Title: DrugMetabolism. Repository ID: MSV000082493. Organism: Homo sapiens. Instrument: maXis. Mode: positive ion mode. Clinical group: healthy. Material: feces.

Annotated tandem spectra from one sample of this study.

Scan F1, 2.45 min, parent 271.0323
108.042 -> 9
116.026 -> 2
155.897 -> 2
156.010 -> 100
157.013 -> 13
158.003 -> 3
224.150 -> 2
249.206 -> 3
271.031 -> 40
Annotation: [M+H]+ of sulfamethizole (C9H10N4O2S2); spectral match. O=S(=O)(Nc1nnc(C)s1)c1ccc(N)cc1. (Benzenoids > Benzene and substituted derivatives).
Fragment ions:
  271.031 = C9H11N4O2S2+ (precursor)
  156.010 = C6H6NO2S+ (piece *S(=O)(=O)c1ccc(N)cc1)
  116.026 = C3H6N3S+

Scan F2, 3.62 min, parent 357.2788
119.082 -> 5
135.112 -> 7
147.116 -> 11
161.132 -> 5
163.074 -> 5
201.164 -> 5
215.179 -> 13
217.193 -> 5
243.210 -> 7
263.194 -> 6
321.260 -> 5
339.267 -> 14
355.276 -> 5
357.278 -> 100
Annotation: Ion formula C24H37O2+; adduct and structure open. Class: Steroids and steroid derivatives. Estimated probability 0.97.
Fragment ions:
  339.267 = C24H35O+
  321.260 = C24H33+
  243.210 = C18H27+
  217.193 = C16H25+
  215.179 = C16H23+
  201.164 = C15H21+
  163.074 = C10H11O2+
  161.132 = C12H17+
  147.116 = C11H15+

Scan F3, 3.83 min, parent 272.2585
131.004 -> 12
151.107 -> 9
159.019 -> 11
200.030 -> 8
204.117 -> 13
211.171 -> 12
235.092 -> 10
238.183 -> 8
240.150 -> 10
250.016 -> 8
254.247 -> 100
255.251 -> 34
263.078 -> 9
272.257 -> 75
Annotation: Ion formula C16H34NO2+; adduct and structure open. Estimated probability 0.92.
Structure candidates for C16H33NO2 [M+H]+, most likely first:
  3-dehydrohexadecasphinganine, CCCCCCCCCCCCCC(=O)C(N)CO (10%)
  something else (90%)
Fragment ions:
  272.257 = C16H34NO2+ (precursor)
  254.247 = C16H32NO+

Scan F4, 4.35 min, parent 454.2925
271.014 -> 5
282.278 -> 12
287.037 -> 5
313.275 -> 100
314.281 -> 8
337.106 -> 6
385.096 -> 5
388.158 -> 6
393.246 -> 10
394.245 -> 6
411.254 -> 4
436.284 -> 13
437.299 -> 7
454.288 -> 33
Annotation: [M+H]+ of LPE 16:0, C21H44NO7P (rule-based lipid annotation).
Fragment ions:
  454.288 = C21H45NO7P+ (precursor)
  436.284 = C21H43NO6P+
  313.275 = C19H37O3+
  282.278 = C18H36NO+

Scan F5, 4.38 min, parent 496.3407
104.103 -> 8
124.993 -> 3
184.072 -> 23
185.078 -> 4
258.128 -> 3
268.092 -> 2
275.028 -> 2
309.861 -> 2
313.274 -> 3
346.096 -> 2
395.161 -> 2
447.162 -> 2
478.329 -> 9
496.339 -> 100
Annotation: Ion formula C24H51NO7P+; adduct and structure open. Class: Glycerophospholipids. Estimated probability 0.99.
Fragment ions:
  496.339 = C24H51NO7P+ (precursor)
  478.329 = C24H49NO6P+
  313.274 = C19H37O3+
  268.092 = C9H19NO6P+
  184.072 = C5H15NO4P+

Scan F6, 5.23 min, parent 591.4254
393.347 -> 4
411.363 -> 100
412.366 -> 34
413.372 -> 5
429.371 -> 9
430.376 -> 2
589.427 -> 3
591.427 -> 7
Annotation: Ion C35H59O7+, likely [M+H]+ of C35H58O7; structure open. Estimated probability 0.95.
Structure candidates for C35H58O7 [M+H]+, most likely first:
  CCC(CCC(C)C1CCC2C3C(=O)C=C4CC(OC5OC(CO)C(O)C(O)C5O)CCC4(C)C3CCC12C)C(C)C (47%)
  something else (53%)
Fragment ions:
  591.427 = C35H59O7+ (precursor)
  429.371 = C29H49O2+
  413.372 = C29H49O+
  411.363 = C29H47O+

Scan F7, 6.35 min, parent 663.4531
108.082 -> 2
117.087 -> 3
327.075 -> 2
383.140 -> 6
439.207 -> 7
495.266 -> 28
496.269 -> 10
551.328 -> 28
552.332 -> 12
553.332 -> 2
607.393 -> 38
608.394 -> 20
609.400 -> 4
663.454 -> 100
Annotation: [M+H]+ of Tris(2,4-di-tert-butylphenyl)phosphate (C42H63O4P); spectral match. CC(C)(C)c1ccc(OP(=O)(Oc2ccc(C(C)(C)C)cc2C(C)(C)C)Oc2ccc(C(C)(C)C)cc2C(C)(C)C)c(C(C)(C)C)c1. Class: Organic phosphoric acids and derivatives.
Fragment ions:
  663.454 = C42H64O4P+ (precursor)
  607.393 = C38H56O4P+
  551.328 = C34H48O4P+
  495.266 = C30H40O4P+
  383.140 = C22H24O4P+
  327.075 = C18H16O4P+
